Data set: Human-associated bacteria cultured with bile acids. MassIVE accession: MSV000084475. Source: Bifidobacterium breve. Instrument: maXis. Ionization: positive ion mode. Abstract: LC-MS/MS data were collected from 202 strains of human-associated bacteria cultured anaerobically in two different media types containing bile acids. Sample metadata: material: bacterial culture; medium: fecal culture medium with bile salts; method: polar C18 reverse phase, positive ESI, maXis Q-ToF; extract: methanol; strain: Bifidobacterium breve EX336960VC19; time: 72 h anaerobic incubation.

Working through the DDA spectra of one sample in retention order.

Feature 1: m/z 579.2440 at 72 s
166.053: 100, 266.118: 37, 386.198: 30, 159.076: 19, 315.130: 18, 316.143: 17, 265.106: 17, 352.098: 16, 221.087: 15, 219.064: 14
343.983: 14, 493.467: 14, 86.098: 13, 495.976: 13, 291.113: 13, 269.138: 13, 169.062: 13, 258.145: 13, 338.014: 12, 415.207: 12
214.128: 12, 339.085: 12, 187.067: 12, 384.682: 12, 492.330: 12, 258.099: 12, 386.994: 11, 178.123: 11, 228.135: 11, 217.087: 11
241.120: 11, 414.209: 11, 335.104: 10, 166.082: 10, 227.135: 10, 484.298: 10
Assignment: Best formula C33H33F3N2O4 as [M+H]+; not identified further.
Peak assignments: 316.143 C20H19F3+•; 269.138 C15H18F3N+•; 265.106 C12H16F3O3+; 258.145 C14H19F3N+; 241.120 C14H16F3+; 221.087 C12H11F2N2+; 219.064 C12H11O4+; 169.062 C4H10FN2O4+; 159.076 C6H11N2O3+

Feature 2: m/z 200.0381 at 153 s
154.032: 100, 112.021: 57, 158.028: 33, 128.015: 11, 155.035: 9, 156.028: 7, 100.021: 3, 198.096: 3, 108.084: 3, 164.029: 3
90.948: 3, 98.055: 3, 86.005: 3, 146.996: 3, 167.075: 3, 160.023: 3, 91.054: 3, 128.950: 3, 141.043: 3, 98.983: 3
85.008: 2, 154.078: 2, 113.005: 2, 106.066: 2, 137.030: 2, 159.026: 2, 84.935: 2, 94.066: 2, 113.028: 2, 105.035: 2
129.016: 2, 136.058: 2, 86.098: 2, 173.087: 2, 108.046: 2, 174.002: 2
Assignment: C8H10NO3S+; most likely C8H9NO3S as [M+H]+. No structure assigned. Likely class: Carboxylic acids and derivatives.
Peak assignments: 158.028 C6H8NO2S+ loss of C2H2O; 154.032 C7H8NOS+ loss of CH2O2; 112.021 C5H6NS+ loss of C3H4O3

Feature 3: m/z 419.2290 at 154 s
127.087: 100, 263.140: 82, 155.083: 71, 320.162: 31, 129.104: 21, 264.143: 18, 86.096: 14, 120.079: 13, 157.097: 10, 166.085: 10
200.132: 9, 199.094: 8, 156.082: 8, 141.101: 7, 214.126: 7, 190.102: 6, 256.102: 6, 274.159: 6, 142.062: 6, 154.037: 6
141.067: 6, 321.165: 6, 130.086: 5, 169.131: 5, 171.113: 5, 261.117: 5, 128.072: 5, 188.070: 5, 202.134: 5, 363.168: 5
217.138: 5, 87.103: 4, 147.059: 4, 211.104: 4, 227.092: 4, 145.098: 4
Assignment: C21H31N4O5+; most likely C21H30N4O5 as [M+H]+. No structure assigned. Likely class: Polypeptides.
Peak assignments: 274.159 C20H20N+; 263.140 C14H19N2O3+; 211.104 C5H15N4O5+; 202.134 C12H16N3+; 188.070 C11H10NO2+; 171.113 C8H15N2O2+; 157.097 C7H13N2O2+; 145.098 C6H13N2O2+; 130.086 C6H12NO2+; 127.087 C6H11N2O+; 86.096 C5H12N+
Structure candidates for C21H30N4O5 [M+H]+, most likely first: CC(C)C(N)C(=O)NCC(=O)N1CCCC1C(=O)NC(Cc1ccccc1)C(=O)O (in silico): 0.22; none of these: 0.78

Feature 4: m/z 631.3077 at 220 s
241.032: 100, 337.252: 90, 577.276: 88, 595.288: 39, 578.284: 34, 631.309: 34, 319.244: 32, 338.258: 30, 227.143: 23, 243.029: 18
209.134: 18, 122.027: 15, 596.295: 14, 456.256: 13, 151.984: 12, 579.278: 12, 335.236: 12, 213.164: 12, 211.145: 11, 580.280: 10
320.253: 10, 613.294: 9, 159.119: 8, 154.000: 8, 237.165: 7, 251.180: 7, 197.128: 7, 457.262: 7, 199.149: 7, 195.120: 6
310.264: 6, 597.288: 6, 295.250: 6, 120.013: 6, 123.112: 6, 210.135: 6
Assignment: C30H51N2O8S2+; most likely C30H50N2O8S2 as [M+H]+. No structure assigned. Likely class: Steroids and steroid derivatives.
Peak assignments: 631.309 C30H51N2O8S2+ precursor; 613.294 C30H49N2O7S2+ loss of H2O; 596.295 C30H48N2O6S2+•; 595.288 C30H47N2O6S2+ loss of 2 H2O; 577.276 C30H45N2O5S2+ loss of 3 H2O; 456.256 C27H38NO3S+; 338.258 C24H34O+•; 319.244 C21H35S+; 251.180 C19H23+; 237.165 C18H21+; 227.143 C16H19O+; 213.164 C16H21+; 211.145 C11H19N2O2+; 197.128 C10H17N2O2+; 195.120 C12H19S+; 159.119 C9H19S+; 154.000 C3H8NO2S2+; 122.027 C3H8NO2S+
Structure candidates for C30H50N2O8S2 [M+H]+, most likely first: CC(CCC(=O)NC(CSSCC(N)C(=O)O)C(=O)O)C1CCC2C3C(O)CC4CC(O)CCC4(C)C3CC(O)C12C (in silico): 0.23; none of these: 0.77

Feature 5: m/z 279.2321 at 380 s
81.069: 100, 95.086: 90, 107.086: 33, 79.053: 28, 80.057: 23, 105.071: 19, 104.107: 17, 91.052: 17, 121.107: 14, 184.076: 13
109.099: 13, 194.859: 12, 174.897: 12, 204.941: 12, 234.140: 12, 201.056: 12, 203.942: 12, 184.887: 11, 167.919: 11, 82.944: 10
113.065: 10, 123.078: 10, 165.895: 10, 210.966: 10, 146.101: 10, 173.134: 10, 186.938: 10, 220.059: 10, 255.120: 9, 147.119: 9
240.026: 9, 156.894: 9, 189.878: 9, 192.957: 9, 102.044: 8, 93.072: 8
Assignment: Composition C18H31O2+; not identified further.
Peak assignments: 107.086 C8H11+; 105.071 C8H9+; 95.086 C7H11+; 81.069 C6H9+; 79.053 C6H7+
